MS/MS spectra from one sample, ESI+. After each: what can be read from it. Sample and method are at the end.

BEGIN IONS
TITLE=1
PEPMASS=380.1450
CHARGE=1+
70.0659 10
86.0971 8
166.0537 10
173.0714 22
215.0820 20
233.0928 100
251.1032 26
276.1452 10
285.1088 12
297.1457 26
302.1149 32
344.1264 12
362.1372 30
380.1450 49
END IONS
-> Peaks explained: 302.1149 C15H16N3O4+, 233.0928 C12H13N2O3+. Tentative composition C17H22N3O7+. RT = 277 s

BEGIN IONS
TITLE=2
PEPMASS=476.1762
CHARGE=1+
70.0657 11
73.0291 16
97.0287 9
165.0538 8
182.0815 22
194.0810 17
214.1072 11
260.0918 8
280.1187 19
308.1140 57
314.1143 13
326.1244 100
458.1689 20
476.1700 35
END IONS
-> C20H30NO12+; most likely C20H29NO12 as [M+H]+. No structure assigned. RT = 279 s

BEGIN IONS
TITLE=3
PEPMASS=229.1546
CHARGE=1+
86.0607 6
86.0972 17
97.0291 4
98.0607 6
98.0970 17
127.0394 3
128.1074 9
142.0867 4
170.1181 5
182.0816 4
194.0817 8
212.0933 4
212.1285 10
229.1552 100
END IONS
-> Tentative composition C11H21N2O3+. RT = 279 s

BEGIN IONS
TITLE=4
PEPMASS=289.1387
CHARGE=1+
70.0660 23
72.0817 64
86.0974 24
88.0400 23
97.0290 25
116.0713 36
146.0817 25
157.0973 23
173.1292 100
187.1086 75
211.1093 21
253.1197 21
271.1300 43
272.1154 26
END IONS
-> No confident match or formula. RT = 280 s

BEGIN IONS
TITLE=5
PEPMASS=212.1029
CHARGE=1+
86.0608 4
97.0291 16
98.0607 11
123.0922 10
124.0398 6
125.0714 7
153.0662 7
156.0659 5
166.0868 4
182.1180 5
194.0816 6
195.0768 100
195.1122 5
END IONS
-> Ion formula C9H14N3O3+; adduct and structure open. RT = 280 s

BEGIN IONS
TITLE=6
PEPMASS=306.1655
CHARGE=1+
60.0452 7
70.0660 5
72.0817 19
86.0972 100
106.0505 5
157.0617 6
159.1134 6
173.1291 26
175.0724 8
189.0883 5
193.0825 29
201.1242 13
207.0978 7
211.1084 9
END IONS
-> C12H24N3O6+; most likely C12H23N3O6 as [M+H]+. No structure assigned. Likely class: Polypeptides. RT = 281 s.
Chance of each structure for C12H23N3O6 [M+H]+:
- 0.39 Leu-Ser-Ser, CC(C)CC(N)C(=O)NC(CO)C(=O)NC(CO)C(=O)O
- 0.08 Ile-Ser-Ser, CCC(C)C(N)C(=O)NC(CO)C(=O)NC(CO)C(=O)O
- 0.53 something else

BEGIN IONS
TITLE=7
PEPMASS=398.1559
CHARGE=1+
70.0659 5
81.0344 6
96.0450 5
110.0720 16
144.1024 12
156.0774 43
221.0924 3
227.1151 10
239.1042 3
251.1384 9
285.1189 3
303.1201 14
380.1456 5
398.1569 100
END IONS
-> Formula only (level 4): ion C17H24N3O8+; adduct uncertain. RT = 282 s

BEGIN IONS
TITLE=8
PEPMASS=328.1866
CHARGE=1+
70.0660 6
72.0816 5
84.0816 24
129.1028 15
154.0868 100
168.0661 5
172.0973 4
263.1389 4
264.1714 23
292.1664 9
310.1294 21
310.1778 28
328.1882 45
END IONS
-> Fragments: 310.1778 C15H24N3O4+, 264.1714 C14H22N3O2+, 154.0868 C8H12NO2+, 84.0816 C5H10N+. Tentative composition C15H26N3O5+. RT = 282 s

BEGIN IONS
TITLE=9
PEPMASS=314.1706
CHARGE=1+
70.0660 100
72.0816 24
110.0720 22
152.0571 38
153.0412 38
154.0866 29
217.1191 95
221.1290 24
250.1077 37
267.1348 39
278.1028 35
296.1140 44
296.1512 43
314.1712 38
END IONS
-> Ion formula C14H24N3O5+; adduct and structure open. Another ion of the same compound would help confirm this. RT = 283 s

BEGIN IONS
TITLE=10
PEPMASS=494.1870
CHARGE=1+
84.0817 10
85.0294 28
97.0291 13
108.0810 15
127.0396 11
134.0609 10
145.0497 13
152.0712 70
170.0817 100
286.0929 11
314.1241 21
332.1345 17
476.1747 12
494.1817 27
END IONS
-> C20H32NO13+; most likely C20H31NO13 as [M+H]+. No structure assigned. RT = 283 s

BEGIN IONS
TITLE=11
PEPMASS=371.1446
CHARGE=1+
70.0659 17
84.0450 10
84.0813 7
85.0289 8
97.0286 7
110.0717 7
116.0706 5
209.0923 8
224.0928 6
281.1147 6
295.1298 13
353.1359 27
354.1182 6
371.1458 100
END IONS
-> Peaks explained: 353.1359 C16H21N2O7+, 295.1298 C14H19N2O5+, 84.0450 C4H6NO+, 70.0659 C4H8N+. Tentative composition C16H23N2O8+. RT = 283 s

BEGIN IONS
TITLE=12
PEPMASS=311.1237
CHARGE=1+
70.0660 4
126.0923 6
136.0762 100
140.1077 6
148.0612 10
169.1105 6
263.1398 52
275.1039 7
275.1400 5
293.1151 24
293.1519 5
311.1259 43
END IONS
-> Fragment formulas: 293.1151 C14H17N2O5+, 275.1039 C14H15N2O4+, 148.0612 C5H10NO4+, 136.0762 C8H10NO+. Ion formula C14H19N2O6+; adduct and structure open. Likely class: Carboxylic acids and derivatives. RT = 285 s

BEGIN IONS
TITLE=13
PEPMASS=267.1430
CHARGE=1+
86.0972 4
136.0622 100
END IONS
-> Unassigned. RT = 285 s

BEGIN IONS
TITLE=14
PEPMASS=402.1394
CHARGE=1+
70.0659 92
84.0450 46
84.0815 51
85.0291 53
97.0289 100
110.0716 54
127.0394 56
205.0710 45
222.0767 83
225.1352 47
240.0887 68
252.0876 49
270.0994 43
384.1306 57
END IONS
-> Ion formula C17H24NO10+; adduct and structure open. RT = 286 s

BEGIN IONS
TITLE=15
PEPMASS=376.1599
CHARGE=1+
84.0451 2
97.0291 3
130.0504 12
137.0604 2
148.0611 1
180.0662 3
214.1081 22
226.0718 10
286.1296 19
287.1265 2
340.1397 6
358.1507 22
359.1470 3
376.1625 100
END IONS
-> Ion formula C16H26NO9+; adduct and structure open. Another ion of the same compound would help confirm this. RT = 288 s

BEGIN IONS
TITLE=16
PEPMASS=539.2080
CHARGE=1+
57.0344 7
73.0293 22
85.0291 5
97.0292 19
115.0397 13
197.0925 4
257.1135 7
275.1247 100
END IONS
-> Ion formula C21H35N2O14+; adduct and structure open. Likely class: Carboxylic acids and derivatives. RT = 288 s

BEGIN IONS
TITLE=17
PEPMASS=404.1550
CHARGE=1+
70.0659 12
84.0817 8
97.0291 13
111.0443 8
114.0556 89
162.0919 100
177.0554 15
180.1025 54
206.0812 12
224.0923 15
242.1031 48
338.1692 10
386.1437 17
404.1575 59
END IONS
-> Peaks explained: 180.1025 C10H14NO2+, 162.0919 C10H12NO+, 114.0556 C5H8NO2+. Level 4: C17H26NO10+. RT = 288 s

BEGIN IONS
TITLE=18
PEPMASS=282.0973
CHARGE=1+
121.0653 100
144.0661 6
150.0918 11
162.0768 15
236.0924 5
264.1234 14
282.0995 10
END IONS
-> Main product ions: 162.0768 C6H12NO4+, 150.0918 C9H12NO+, 144.0661 C6H10NO3+, 121.0653 C8H9O+. Ion formula C13H16NO6+; adduct and structure open. RT = 288 s

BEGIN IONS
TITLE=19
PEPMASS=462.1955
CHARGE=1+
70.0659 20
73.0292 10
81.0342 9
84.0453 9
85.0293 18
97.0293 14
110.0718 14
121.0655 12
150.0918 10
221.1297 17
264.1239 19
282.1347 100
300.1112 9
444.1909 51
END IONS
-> C20H32NO11+; most likely C20H31NO11 as [M+H]+. No structure assigned. RT = 289 s

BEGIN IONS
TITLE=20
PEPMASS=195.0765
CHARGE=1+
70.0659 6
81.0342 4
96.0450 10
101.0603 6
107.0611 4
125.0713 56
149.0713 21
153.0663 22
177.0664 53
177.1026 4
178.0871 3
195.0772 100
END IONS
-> Ion formula C9H11N2O3+; adduct and structure open. RT = 289 s

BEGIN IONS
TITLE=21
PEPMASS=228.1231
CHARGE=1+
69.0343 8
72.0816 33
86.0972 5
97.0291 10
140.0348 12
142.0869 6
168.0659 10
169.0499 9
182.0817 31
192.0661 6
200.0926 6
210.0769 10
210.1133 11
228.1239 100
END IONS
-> Ion formula C11H18NO4+; adduct and structure open. RT = 289 s

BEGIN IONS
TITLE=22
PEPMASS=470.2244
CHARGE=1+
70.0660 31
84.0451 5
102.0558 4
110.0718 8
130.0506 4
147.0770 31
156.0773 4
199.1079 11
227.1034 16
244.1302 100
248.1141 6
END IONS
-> Ion formula C20H32N5O8+; adduct and structure open. Likely class: Polypeptides. RT = 289 s

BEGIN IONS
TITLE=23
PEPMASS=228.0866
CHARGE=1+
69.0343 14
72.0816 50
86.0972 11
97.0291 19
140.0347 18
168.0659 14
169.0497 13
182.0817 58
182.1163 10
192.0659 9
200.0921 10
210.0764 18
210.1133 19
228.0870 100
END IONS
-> Fragments: 210.0764 C10H12NO4+, 182.0817 C9H12NO3+, 97.0291 C5H5O2+, 72.0816 C4H10N+. Ion formula C10H14NO5+; adduct and structure open. Likely class: Carboxylic acids and derivatives. RT = 290 s

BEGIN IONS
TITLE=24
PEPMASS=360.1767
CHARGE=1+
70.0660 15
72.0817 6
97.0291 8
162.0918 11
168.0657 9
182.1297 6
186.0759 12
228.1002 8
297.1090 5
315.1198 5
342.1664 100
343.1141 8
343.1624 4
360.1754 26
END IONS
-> Ion C15H26N3O7+; neutral C15H25N3O7, RDBE 5; structure open. RT = 290 s

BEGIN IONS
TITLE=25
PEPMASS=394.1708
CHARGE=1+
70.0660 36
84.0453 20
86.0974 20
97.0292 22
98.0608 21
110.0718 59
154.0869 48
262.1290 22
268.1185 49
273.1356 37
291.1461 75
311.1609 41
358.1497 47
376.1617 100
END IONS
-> Ion formula C16H28NO10+; adduct and structure open. RT = 290 s

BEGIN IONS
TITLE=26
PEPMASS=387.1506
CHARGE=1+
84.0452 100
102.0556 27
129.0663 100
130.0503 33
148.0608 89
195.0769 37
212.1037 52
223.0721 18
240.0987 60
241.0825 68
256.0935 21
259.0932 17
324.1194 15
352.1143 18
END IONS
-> Fragment formulas: 129.0663 C5H9N2O2+, 84.0452 C4H6NO+. C15H23N4O8+; most likely C15H22N4O8 as [M+H]+. No structure assigned. RT = 291 s

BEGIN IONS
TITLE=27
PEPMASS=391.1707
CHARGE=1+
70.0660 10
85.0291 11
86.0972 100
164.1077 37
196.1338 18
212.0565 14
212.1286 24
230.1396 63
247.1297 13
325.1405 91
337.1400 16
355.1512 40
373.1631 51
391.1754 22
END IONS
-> Tentative composition C16H27N2O9+. RT = 291 s

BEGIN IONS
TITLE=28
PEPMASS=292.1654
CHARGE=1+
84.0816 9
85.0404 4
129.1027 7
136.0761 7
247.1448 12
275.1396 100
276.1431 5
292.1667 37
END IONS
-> Ion formula C15H22N3O3+; adduct and structure open. Likely class: Carboxylic acids and derivatives. RT = 293 s

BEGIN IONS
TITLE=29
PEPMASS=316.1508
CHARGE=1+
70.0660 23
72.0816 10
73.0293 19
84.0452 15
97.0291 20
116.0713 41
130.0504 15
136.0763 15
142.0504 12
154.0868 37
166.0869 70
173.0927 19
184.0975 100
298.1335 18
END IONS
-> C13H22N3O6+; most likely C13H21N3O6 as [M+H]+. No structure assigned. RT = 293 s

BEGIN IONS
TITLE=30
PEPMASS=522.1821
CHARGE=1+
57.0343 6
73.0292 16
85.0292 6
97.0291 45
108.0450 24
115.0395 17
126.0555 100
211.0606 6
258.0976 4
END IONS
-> Tentative composition C21H32NO14+. RT = 294 s

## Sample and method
Source given for the study: cereal vinegar sediment (food)
Acquired on: Q Exactive HF-X
Sample: method: positive mode, HSS T3, Q Exactive HF-X; material: cereal vinegar sediment; extract: 80% methanol
Title: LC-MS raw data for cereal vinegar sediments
Tags: cereal vinegar sediment, LC-MS
